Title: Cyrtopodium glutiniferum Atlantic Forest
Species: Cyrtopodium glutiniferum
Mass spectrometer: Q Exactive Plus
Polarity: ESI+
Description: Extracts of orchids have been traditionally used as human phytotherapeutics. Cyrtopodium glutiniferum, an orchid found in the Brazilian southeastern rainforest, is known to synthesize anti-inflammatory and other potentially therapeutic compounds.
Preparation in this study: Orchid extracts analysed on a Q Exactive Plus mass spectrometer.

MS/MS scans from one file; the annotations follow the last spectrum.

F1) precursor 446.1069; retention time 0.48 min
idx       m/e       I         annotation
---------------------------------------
1         96.0452   196       C5H6NO+
2         98.0607   42        C5H8NO+
3         98.9844   24
4         99.0450   26
5         101.9572  20
6         109.0290  22
7         126.0554  103       C6H8NO2+
8         138.0553  1000      C7H8NO2+
9         139.0586  46
10        150.0553  35
11        168.0659  223       C8H10NO3+
12        169.0703  23
13        186.0760  23
14        200.1573  22
15        200.1747  22
16        284.0535  406       C8H15NO8P+
17        285.0572  28
18        446.1045  91        C14H25NO13P+ (precursor)
F2) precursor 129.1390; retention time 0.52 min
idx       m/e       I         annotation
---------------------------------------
1         55.0551   11
2         58.0661   127       C3H8N+
3         67.0551   24
4         70.0659   21
5         72.0816   77        C4H10N+
6         83.0500   35
7         84.0451   51
8         84.0815   633       C5H10N+
9         85.0655   18
10        85.0848   21
11        88.0765   12
12        95.0498   24
13        112.0762  38
14        112.1126  1000      C7H14N+
15        113.0602  13
16        113.1160  113
17        129.1391  685       C7H17N2+ (precursor)
F3) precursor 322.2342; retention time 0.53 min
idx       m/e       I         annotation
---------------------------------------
1         70.0659   44        C4H8N+
2         72.0816   862       C4H10N+
3         73.0847   42
4         84.0816   214       C5H10N+
5         85.0291   10
6         86.0968   9
7         112.1128  12
8         114.0919  73        C6H12NO+
9         126.1282  523       C8H16N+
10        127.1318  58
11        141.1390  15
12        143.1546  112       C8H19N2+
13        144.1022  50        C7H14NO2+
14        160.1809  16
15        198.1135  110
16        202.1923  10
17        215.1399  11
18        216.1237  380
19        217.1265  69
20        234.1346  160       C10H20NO5+
21        235.1378  19
22        286.2124  61
23        304.2236  52
24        322.2344  1000      C14H32N3O5+ (precursor)
F4) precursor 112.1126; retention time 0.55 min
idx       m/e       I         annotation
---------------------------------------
1         70.0660   20        C4H8N+
2         71.9527   81
3         72.0817   7         C4H10N+
4         84.0816   154       C5H10N+
5         85.0850   7
6         112.1127  1000      C7H14N+ (precursor)
F5) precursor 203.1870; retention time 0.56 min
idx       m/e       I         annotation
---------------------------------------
1         58.0660   22
2         72.0816   1000      C4H10N+
3         73.0850   52
4         84.0451   28
5         84.0815   66        C5H10N+
6         86.0608   31
7         87.0561   34
8         112.1127  250       C7H14N+
9         113.1159  14
10        114.1030  25
11        115.0872  982       C5H11N2O+
12        115.1236  14
13        116.0906  70
14        126.0555  14
15        129.1392  175       C7H17N2+
16        130.0866  27
17        130.1425  12
18        132.1137  131       C5H14N3O+
19        186.1606  257       C9H20N3O+
20        187.1447  17
21        187.1638  40
22        203.1873  372       C9H23N4O+ (precursor)
F6) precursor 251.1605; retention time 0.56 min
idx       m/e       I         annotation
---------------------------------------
1         70.0659   62        C4H8N+
2         72.0815   1000      C4H10N+
3         73.0848   55
4         84.0815   81        C5H10N+
5         84.9604   18
6         89.1080   36
7         114.0918  22
8         126.0919  11
9         144.0659  10
10        144.1023  10
11        154.0865  32
12        156.1022  11
13        162.0765  16
14        176.9388  17
15        198.1128  216       C10H16NO3+
16        199.1163  34
17        215.1395  126       C10H19N2O3+
18        216.1235  270       C10H18NO4+
19        217.1269  44
20        232.9287  12
21        233.1500  104       C10H21N2O4+
22        233.9321  16
23        234.1338  58        C10H20NO5+
24        234.1539  15
25        251.1606  417       C10H23N2O5+ (precursor)
F7) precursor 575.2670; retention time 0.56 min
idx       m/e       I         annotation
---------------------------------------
1         69.0343   46        C4H5O+
2         70.0660   230       C4H8N+
3         72.0816   472       C4H10N+
4         81.0343   71        C5H5O+
5         84.0815   130       C5H10N+
6         85.0292   210       C4H5O2+
7         89.1079   57        C4H13N2+
8         97.0292   39        C5H5O2+
9         114.0918  47        C6H12NO+
10        127.0395  78        C6H7O3+
11        131.1187  26        C6H15N2O+
12        145.0500  39        C6H9O4+
13        150.0918  112       C9H12NO+
14        154.0869  39        C8H12NO2+
15        163.0607  24        C6H11O5+
16        167.1183  61        C9H15N2O+
17        180.1024  67        C10H14NO2+
18        197.1291  24        C10H17N2O2+
19        198.1130  219       C10H16NO3+
20        199.1163  28
21        204.9344  24
22        215.1394  76        C10H19N2O3+
23        216.1237  263       C10H18NO4+
24        222.9444  24
25        232.9286  91
26        233.1502  24        C10H21N2O4+
27        234.1340  53        C10H20NO5+
28        250.9397  119
29        251.1607  26        C10H23N2O5+
30        378.1769  42        C16H28NO9+
31        522.2206  24        C22H36NO13+
32        539.2478  47        C22H39N2O13+
33        540.2347  55
34        557.2573  107       C22H41N2O14+
35        558.2634  29
36        575.2673  1000      C22H43N2O15+ (precursor)
F8) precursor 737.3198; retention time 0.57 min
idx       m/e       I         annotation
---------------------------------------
1         69.0343   71        C4H5O+
2         70.0660   236       C4H8N+
3         72.0816   386       C4H10N+
4         81.0342   70        C5H5O+
5         84.0816   116       C5H10N+
6         85.0292   259       C4H5O2+
7         89.1083   18        C4H13N2+
8         97.0291   45        C5H5O2+
9         99.0448   17        C5H7O2+
10        109.0291  16        C6H5O2+
11        114.0921  57        C6H12NO+
12        127.0397  88        C6H7O3+
13        131.1184  22        C6H15N2O+
14        145.0502  44        C6H9O4+
15        150.0920  78        C9H12NO+
16        154.0869  18        C8H12NO2+
17        167.1186  59        C9H15N2O+
18        180.1030  69        C10H14NO2+
19        197.1285  24        C10H17N2O2+
20        198.1133  248       C10H16NO3+
21        215.1396  91        C10H19N2O3+
22        216.1237  207       C10H18NO4+
23        217.1269  22
24        232.9280  106
25        234.1348  48        C10H20NO5+
26        250.9398  118
27        251.1613  18        C10H23N2O5+
28        360.1618  30        C23H22NO3+
29        378.1772  17        C16H28NO9+
30        380.9008  17
31        655.1243  42
32        701.2949  20
33        715.1479  42
34        719.3113  74        C28H51N2O19+
35        720.3141  41
36        737.3204  1000      C28H53N2O20+ (precursor)
F9) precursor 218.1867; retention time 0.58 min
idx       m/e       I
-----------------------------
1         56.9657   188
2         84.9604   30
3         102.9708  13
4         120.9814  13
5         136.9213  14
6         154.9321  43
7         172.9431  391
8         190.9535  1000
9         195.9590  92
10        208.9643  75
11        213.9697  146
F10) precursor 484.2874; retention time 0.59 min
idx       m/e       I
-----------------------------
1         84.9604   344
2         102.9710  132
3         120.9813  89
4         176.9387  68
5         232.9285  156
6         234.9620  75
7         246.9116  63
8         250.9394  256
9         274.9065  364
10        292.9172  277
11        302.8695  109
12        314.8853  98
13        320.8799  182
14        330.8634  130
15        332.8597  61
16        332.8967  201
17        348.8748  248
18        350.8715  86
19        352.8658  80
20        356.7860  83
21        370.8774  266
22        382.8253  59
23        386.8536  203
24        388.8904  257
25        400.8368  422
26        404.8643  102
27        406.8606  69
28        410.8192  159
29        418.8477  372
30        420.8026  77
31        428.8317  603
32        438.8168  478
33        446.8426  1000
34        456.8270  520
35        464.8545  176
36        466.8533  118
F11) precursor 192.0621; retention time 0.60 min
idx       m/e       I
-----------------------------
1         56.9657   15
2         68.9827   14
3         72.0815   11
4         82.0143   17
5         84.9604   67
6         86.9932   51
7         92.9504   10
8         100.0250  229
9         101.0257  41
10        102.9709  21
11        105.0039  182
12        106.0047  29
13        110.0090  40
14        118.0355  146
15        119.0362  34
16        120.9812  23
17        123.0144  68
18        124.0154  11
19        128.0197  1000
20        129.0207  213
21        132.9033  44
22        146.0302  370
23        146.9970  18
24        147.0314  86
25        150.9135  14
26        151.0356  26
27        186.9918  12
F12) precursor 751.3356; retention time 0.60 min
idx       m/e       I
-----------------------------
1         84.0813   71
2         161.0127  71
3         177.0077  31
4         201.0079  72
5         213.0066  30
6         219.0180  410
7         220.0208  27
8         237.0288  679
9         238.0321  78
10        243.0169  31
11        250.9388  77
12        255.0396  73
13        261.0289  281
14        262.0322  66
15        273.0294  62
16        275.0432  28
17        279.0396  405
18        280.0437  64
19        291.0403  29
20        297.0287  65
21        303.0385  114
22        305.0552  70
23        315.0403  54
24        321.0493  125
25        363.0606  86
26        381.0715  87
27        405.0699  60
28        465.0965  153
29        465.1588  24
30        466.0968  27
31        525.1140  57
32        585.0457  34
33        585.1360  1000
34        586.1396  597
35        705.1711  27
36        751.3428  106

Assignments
F1 (446.1069): Composition C14H25NO13P+; not identified further. Class: Organooxygen compounds.
Possible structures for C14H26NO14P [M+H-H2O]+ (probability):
0.08 beta-Galp-(1->4)-GlcpNAc6P, CC(=O)NC1C(O)OC(COP(=O)(O)O)C(OC2OC(CO)C(O)C(O)C2O)C1O
0.06 beta-ManpNAc4P-(1->4)-Glcp, CC(=O)NC1C(OC2C(CO)OC(O)C(O)C2O)OC(CO)C(OP(=O)(O)O)C1O
0.86 not listed
F2 (129.1390): Composition C7H17N2+; not identified further. Class: Organonitrogen compounds. Possibly formed in the source.
F3 (322.2342): Ion C14H32N3O5+, likely [M+H]+ of C14H31N3O5; structure open. Class: Organooxygen compounds. (p = 0.92).
Possible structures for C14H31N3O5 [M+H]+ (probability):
0.08 NCCCCNCCCCNCC(=O)C(O)C(O)C(O)CO (in silico)
0.03 NCCCCNCCCCNCC1(O)OCC(O)C(O)C1O (in silico)
0.89 not listed
F4 (112.1126): Composition C7H14N+; not identified further. Possibly formed in the source.
F5 (203.1870): Ion C9H23N4O+, likely [M+H]+ of C9H22N4O; structure open. Class: Carboxylic acids and derivatives.
Possible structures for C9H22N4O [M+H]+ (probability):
0.22 NCCCCNCCCNC(=O)CN (in silico)
0.78 not listed
F6 (251.1605): Ion C10H23N2O5+, likely [M+H]+ of C10H22N2O5; structure open. Class: Organooxygen compounds. (p = 0.99).
Possible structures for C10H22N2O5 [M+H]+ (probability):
0.05 NCCCCNCC(=O)C(O)C(O)C(O)CO (in silico)
0.04 NCCCCNC1C(O)OC(CO)C(O)C1O (in silico)
0.04 NCCCCNCC1(O)OC(CO)C(O)C1O (in silico)
0.03 NCCCCNC(C=O)C(O)C(O)C(O)CO (in silico)
0.84 not listed
F7 (575.2670): Ion C22H43N2O15+, likely [M+H]+ of C22H42N2O15; structure open.
F8 (737.3198): Ion C28H53N2O20+, likely [M+H]+ of C28H52N2O20; structure open. (p = 0.93)
F9 (218.1867): No annotation.
F10 (484.2874): Not annotated.
F11 (192.0621): Unknown.
F12 (751.3356): Unknown.
